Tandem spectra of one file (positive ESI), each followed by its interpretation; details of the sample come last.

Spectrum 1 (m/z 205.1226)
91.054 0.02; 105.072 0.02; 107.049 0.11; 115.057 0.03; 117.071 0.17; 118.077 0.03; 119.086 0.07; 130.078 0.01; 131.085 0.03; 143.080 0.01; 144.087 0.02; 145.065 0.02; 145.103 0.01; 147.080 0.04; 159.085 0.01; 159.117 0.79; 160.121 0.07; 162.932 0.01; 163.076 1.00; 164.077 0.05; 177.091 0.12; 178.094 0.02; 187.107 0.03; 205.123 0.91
Composition C13H17O2+; not identified further. Class: Phenylpropanoic acids. Estimated probability 1.00. Elutes at 213 s.
Annotated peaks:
205.123: precursor
177.091: C11H13O2+ (loss of C2H4)
163.076: C10H11O2+ (loss of C3H6)
159.117: C12H15+ (loss of CH2O2)
147.080: C10H11O+ (loss of C3H6O)
119.086: C9H11+ (loss of C4H6O2)
117.071: C9H9+ (loss of C4H8O2)
107.049: C7H7O+ (loss of C6H10O)

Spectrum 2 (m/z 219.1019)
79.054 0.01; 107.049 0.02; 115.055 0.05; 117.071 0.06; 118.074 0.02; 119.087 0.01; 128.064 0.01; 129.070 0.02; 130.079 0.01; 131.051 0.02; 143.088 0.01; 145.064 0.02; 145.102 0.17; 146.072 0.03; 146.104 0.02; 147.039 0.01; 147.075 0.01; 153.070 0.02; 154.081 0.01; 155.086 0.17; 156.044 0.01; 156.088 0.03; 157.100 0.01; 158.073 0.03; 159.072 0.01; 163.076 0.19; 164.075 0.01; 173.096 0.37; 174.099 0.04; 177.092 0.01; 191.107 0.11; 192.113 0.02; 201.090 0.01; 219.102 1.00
Composition C13H15O3+; not identified further. Estimated probability 1.00. Elutes at 218 s.
Annotated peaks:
219.102: precursor
191.107: C12H15O2+ (loss of CO)
173.096: C12H13O+ (loss of CH2O2)
163.076: C10H11O2+ (loss of C3H4O)
155.086: C12H11+ (loss of CH2O2 + H2O)
153.070: C12H9+ (loss of CH6O3)
145.102: C11H13+ (loss of C2H2O3)
145.064: C10H9O+ (loss of C3H6O2)
129.070: C10H9+ (loss of C3H6O3)
107.049: C7H7O+ (loss of C6H8O2)

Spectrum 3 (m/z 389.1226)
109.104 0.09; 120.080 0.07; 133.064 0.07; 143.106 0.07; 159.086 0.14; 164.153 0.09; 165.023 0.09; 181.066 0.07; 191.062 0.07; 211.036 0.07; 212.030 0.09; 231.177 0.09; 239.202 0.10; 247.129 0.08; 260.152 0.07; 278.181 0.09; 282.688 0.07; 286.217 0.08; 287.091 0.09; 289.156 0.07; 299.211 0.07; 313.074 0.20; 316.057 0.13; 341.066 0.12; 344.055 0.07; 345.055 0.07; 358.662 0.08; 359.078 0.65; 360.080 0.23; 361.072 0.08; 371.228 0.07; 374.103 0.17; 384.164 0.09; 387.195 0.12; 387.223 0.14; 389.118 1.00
No confident match or formula. Elutes at 256 s.

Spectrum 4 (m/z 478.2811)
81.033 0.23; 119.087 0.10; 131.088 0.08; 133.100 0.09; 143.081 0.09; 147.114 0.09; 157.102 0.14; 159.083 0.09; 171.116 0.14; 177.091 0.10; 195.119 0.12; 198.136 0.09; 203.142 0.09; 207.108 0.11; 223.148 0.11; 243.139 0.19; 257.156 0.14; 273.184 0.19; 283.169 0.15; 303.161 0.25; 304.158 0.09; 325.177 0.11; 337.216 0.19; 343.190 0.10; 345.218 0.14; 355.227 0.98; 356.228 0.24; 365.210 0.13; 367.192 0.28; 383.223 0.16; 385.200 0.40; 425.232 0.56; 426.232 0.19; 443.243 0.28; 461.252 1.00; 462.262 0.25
Likely formula C26H36O7 ([M+NH4]+, ion C26H40NO7+). Estimated probability 0.94. Elutes at 259 s.
Annotated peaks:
462.262: C26H38O7+•
461.252: C26H37O7+ (loss of NH3)
443.243: C26H35O6+ (loss of H2O + NH3)
425.232: C26H33O5+ (loss of 2 H2O + NH3)
385.200: C23H29O5+ (loss of C3H11NO2)
383.223: C24H31O4+ (loss of C2H9NO3)
365.210: C24H29O3+ (loss of C2H11NO4)
355.227: C23H31O3+ (loss of C3H9NO4)
345.218: C25H29O+ (loss of CH11NO6)
343.190: C21H27O4+ (loss of C5H13NO3)
337.216: C23H29O2+ (loss of C3H11NO5)
283.169: C19H23O2+ (loss of C7H17NO5)
273.184: C18H25O2+
243.139: C16H19O2+
223.148: C17H19+
203.142: C14H19O+
177.091: C11H13O2+
171.116: C13H15+
157.102: C12H13+
81.033: C5H5O+

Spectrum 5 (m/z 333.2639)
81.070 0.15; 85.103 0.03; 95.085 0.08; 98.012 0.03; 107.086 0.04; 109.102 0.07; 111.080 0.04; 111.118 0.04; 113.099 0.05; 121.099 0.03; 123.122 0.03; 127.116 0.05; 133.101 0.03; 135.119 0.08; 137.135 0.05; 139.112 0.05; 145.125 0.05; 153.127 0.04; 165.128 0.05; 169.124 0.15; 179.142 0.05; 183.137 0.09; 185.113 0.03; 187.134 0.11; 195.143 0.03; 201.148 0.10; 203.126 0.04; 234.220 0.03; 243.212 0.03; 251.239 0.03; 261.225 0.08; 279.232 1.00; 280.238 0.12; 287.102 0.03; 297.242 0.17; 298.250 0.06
Likely formula C18H36O5 ([M+H]+, ion C18H37O5+). Estimated probability 0.98. Elutes at 285 s.
Chance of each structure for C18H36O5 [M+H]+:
10,11,12-trihydroxyoctadecanoic acid, CCCCCCC(O)C(O)C(O)CCCCCCCCC(=O)O, p=0.09
9,11,12-trihydroxyoctadecanoic acid, CCCCCCC(O)C(O)CC(O)CCCCCCCC(=O)O, p=0.04
9,10,12-trihydroxyoctadecanoic acid, CCCCCCC(O)CC(O)C(O)CCCCCCCC(=O)O, p=0.04
Isophloionolic acid, O=C(O)CCCCCCCC(O)C(O)CCCCCCCCO, p=0.03
none of these, p=0.80
Annotated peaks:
297.242: C18H33O3+ (loss of 2 H2O)
279.232: C18H31O2+ (loss of 3 H2O)
201.148: C11H21O3+ (loss of C7H16O2)
187.134: C10H19O3+ (loss of C8H18O2)
183.137: C11H19O2+ (loss of C7H18O3)
179.142: C12H19O+ (loss of C6H18O4)
139.112: C9H15O+ (loss of C9H22O4)
111.080: C7H11O+
109.102: C8H13+
95.085: C7H11+
81.070: C6H9+

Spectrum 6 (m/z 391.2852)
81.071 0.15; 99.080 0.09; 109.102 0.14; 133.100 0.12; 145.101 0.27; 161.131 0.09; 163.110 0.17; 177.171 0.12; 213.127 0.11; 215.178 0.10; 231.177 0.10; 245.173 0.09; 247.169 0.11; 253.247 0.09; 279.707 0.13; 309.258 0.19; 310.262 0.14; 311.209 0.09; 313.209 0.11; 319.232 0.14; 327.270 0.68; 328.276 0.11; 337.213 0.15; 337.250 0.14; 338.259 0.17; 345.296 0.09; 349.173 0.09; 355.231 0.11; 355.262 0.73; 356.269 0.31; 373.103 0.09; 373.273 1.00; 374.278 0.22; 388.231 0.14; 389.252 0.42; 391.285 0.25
Composition C24H39O4+; not identified further. Estimated probability 0.99. Elutes at 293 s.
Annotated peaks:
391.285: precursor
373.273: C24H37O3+ (loss of H2O)
356.269: C24H36O2+•
355.262: C24H35O2+ (loss of 2 H2O)
338.259: C24H34O+•
337.250: C24H33O+ (loss of 3 H2O)
309.258: C23H33+ (loss of CH6O4)
247.169: C16H23O2+ (loss of C8H16O2)
245.173: C13H25O4+ (loss of C11H14)
215.178: C16H23+ (loss of C8H16O4)
213.127: C15H17O+ (loss of C9H22O3)
145.101: C11H13+
109.102: C8H13+
99.080: C6H11O+
81.071: C6H9+

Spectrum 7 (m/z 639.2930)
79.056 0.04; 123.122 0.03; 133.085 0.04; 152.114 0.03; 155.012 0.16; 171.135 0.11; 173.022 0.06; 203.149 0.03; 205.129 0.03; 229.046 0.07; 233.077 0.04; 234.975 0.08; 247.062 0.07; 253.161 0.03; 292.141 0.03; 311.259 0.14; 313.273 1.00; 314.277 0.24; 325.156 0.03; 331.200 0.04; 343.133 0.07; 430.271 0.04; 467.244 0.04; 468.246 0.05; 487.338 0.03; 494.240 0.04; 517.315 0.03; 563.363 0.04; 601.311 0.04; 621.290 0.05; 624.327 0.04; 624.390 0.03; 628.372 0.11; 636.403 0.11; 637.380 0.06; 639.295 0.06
Not annotated. Elutes at 302 s.

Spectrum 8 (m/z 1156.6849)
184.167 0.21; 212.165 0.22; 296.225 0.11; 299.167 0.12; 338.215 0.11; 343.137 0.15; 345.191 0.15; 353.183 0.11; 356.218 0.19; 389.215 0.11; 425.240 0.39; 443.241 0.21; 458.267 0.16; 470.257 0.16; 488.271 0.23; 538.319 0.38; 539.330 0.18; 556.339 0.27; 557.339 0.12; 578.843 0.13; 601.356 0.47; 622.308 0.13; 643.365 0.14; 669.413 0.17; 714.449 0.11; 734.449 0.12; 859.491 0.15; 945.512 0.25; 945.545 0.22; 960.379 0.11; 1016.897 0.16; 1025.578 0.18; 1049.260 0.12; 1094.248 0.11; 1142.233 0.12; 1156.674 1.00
Unknown. Elutes at 302 s.

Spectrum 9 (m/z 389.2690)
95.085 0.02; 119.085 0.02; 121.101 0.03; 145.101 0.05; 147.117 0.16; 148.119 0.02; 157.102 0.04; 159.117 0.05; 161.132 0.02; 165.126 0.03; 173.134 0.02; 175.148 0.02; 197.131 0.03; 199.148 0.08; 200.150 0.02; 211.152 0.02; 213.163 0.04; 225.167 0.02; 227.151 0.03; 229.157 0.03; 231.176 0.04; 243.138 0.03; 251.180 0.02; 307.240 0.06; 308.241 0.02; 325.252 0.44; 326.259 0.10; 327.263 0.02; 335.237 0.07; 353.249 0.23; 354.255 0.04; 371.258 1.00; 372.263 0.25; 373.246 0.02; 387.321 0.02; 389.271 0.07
Composition C24H37O4+; not identified further. Estimated probability 1.00. Elutes at 307 s.
Annotated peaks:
389.271: precursor
371.258: C24H35O3+ (loss of H2O)
335.237: C24H31O+ (loss of 3 H2O)
326.259: C23H34O+•
325.252: C23H33O+ (loss of CH2O2 + H2O)
307.240: C23H31+ (loss of CH6O4)
199.148: C15H19+ (loss of C9H18O4)
159.117: C12H15+
147.117: C11H15+
145.101: C11H13+

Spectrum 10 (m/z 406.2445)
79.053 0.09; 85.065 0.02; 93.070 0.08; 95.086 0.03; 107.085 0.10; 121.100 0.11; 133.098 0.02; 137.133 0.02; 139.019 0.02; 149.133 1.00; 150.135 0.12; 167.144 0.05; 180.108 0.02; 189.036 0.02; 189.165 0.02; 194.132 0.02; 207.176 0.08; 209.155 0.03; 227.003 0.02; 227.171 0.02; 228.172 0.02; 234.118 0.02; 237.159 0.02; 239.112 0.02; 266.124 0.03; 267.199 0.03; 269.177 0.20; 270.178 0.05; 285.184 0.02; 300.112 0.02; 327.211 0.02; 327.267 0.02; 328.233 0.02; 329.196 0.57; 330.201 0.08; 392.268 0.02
Likely formula C19H32O8 ([M+NH4]+, ion C19H36NO8+). Estimated probability 0.97. Elutes at 313 s.
Annotated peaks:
329.196: C17H29O6+ (loss of C2H7NO2)
269.177: C18H23NO+•
149.133: C11H17+
121.100: C9H13+
107.085: C8H11+
93.070: C7H9+
79.053: C6H7+

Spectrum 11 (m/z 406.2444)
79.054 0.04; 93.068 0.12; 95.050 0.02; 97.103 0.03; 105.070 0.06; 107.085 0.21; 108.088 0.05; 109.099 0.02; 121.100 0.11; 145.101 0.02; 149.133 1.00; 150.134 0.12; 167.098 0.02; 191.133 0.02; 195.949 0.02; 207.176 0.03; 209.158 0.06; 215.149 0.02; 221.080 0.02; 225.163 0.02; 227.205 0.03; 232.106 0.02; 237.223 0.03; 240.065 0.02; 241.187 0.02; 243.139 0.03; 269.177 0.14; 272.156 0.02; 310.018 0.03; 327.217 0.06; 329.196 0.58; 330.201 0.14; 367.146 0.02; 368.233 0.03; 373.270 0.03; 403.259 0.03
Likely formula C19H32O8 ([M+NH4]+, ion C19H36NO8+). Estimated probability 0.96. Elutes at 314 s.
Annotated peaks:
329.196: C17H29O6+ (loss of C2H7NO2)
327.217: C18H31O5+ (loss of CH5NO3)
269.177: C18H23NO+•
149.133: C11H17+
107.085: C8H11+
105.070: C8H9+

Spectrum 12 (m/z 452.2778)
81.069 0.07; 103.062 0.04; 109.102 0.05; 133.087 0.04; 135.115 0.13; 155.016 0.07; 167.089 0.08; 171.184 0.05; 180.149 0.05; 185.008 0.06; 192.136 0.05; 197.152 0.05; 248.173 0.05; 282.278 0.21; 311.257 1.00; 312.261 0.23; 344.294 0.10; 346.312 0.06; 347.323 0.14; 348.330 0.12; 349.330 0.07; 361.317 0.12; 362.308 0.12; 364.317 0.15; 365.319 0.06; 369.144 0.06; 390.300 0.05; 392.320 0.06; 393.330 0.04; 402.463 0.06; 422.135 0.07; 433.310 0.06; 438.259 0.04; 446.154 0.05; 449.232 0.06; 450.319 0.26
Level 3: LPE 16:1 | C21H42NO7P | [M+H]+. The chain is known only by its carbons and double bonds. Elutes at 319 s.
Annotated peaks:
438.259: C20H41NO7P+ (loss of CH2)
311.257: C19H35O3+ (loss of C2H8NO4P)
282.278: C18H36NO+ (loss of C3H7O6P)
197.152: C12H21O2+
81.069: C6H9+

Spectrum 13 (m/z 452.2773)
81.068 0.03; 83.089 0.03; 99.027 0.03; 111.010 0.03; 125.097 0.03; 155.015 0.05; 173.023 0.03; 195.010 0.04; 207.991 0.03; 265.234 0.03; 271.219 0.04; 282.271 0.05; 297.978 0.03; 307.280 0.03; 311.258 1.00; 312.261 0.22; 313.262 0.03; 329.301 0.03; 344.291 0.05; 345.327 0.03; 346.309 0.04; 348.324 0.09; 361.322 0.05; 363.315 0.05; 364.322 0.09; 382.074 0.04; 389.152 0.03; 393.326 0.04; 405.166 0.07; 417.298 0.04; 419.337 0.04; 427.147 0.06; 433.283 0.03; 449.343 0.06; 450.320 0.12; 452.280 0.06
lysophosphatidylethanolamine; LPE 16:1; C21H42NO7P; [M+H]+. Elutes at 320 s.
Annotated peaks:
452.280: precursor
311.258: C19H35O3+ (loss of C2H8NO4P)

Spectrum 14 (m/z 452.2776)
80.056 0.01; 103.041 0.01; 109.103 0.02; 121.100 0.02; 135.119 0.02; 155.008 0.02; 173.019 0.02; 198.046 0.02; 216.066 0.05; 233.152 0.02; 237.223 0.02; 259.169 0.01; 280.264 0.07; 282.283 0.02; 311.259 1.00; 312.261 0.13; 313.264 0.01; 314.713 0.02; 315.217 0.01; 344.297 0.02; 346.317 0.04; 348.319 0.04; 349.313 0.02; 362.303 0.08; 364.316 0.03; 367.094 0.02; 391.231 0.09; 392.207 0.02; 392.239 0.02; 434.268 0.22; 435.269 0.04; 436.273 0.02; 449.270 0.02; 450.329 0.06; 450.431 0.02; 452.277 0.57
lysophosphatidylethanolamine; LPE 16:1; C21H42NO7P; [M+H]+. The chain is known only by its carbons and double bonds. Elutes at 326 s.
Annotated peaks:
452.277: precursor
434.268: C21H41NO6P+ (loss of H2O)
311.259: C19H35O3+ (loss of C2H8NO4P)
280.264: C18H34NO+ (loss of C3H9O6P)

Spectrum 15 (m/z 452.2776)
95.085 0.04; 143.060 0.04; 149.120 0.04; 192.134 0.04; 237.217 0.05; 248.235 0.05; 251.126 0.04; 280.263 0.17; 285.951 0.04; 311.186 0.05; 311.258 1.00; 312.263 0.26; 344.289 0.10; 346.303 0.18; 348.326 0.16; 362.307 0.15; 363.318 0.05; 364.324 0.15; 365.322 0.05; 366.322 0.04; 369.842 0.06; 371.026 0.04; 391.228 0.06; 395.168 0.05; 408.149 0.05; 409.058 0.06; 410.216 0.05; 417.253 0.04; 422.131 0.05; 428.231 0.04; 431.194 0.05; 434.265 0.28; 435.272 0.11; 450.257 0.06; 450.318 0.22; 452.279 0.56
[M+H]+ of LPE 16:1, C21H42NO7P (rule-based lipid annotation). The chain is known only by its carbons and double bonds. Elutes at 327 s.
Annotated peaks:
452.279: precursor
434.265: C21H41NO6P+ (loss of H2O)
311.258: C19H35O3+ (loss of C2H8NO4P)
280.263: C18H34NO+ (loss of C3H9O6P)
248.235: C17H30N+
95.085: C7H11+

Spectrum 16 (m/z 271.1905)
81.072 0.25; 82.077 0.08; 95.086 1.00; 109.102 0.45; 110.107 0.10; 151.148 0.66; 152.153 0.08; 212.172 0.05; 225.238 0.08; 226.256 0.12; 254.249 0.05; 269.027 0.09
Likely formula C15H26O4 ([M+H]+, ion C15H27O4+). Estimated probability 0.91. Elutes at 333 s.
Chance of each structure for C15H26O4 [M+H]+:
[(Z)-2-acetyloxyundec-5-enyl] acetate, CCCCCC=CCCC(COC(C)=O)OC(C)=O, p=0.08
CC(=O)OCCC1C(C)(C)CCCC1(C)OC(C)=O, p=0.04
CCCCCC=CCC(CCOC(C)=O)OC(C)=O (in silico), p=0.03
none of these, p=0.85
Annotated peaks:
151.148: C11H19+ (loss of C4H8O4)
109.102: C8H13+ (loss of C7H14O4)
95.086: C7H11+ (loss of C8H16O4)

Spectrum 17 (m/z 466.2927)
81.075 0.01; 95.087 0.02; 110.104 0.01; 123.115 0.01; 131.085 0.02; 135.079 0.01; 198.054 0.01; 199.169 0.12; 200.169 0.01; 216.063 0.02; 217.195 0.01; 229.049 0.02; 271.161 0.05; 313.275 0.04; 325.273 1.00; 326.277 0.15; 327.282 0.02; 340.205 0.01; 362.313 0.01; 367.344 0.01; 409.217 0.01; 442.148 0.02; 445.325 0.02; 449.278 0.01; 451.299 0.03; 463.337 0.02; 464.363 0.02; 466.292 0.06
lysophosphatidylethanolamine; LPE 17:1; C22H44NO7P; [M+H]+. Elutes at 337 s.
Annotated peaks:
466.292: precursor
325.273: C20H37O3+ (loss of C2H8NO4P)
199.169: C12H23O2+

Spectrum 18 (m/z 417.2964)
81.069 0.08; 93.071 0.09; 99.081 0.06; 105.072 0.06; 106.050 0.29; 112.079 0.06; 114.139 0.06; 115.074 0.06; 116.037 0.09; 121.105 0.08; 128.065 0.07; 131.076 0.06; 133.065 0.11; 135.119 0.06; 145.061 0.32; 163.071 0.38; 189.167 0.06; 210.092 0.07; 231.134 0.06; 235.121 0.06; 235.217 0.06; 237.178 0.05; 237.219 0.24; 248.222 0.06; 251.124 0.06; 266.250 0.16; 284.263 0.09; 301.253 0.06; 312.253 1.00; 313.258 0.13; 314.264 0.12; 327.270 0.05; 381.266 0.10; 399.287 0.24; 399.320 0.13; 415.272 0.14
Composition C21H41N2O6+; not identified further. Estimated probability 0.98. Elutes at 338 s.
Annotated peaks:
399.287: C21H39N2O5+ (loss of H2O)
312.253: C18H34NO3+ (loss of C3H7NO3)
251.124: C9H19N2O6+ (loss of C12H22)
248.222: C13H30NO3+ (loss of C8H11NO3)
235.217: C15H27N2+ (loss of C6H14O6)
231.134: C10H19N2O4+ (loss of C11H22O2)
210.092: C14H12NO+
163.071: C5H11N2O4+
145.061: C5H9N2O3+
133.065: C9H9O+
115.074: C6H11O2+
106.050: C3H8NO3+
99.081: C6H11O+

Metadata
Source: Homo sapiens
Acquired on: maXis impact HD
Material: stool (fecal swab)
Extract: 90% ethanol-water
Method: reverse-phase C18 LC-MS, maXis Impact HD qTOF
Data set: American Gut Phase 1 - Metabolomics
